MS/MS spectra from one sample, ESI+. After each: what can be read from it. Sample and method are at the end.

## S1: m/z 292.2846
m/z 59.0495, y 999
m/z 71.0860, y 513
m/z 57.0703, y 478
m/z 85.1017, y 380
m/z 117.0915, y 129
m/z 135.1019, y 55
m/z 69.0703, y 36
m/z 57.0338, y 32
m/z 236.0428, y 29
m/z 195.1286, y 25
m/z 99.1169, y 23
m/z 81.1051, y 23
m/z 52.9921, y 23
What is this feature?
Likely formula C16H34O3 ([M+NH4]+, ion C16H38NO3+). It comes off at 294 s. CE 35.
Peak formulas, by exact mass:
  57.0703 C4H9+
  59.0495 C3H7O+
  71.0860 C5H11+
  85.1017 C6H13+
  117.0915 C6H13O2+
  135.1019 C6H15O3+

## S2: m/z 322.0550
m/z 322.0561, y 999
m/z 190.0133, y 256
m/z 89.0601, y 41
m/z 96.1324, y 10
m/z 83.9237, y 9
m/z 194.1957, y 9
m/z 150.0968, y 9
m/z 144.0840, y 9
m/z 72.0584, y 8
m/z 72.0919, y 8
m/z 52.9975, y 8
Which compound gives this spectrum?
Likely formula C10H13N5O5 ([M+K]+, ion C10H13KN5O5+). Another ion of the same compound would help confirm this. It comes off at 294 s. CE 35.
Peak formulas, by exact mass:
  89.0601 C4H9O2+
  190.0133 C5H5KN5O+
  322.0561 C10H13KN5O5+ (precursor)

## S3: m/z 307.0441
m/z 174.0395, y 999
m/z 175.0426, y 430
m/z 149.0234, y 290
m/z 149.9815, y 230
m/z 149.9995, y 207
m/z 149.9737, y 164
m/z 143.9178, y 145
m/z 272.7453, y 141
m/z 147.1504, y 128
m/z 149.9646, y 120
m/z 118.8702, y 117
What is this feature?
Composition C10H12KN4O5+; not identified further. Another ion of the same compound would help confirm this. It comes off at 292 s. CE 35.
Peak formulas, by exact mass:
  149.9815 CH5KNO5+
  174.0395 C4H6N4O4+•

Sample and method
Sample origin: Vibrio cholerae
Instrument: Thermo Fusion Orbitrap
Strain: N16961 background
Material: bacterial cells
Method: hilic pos
Sample: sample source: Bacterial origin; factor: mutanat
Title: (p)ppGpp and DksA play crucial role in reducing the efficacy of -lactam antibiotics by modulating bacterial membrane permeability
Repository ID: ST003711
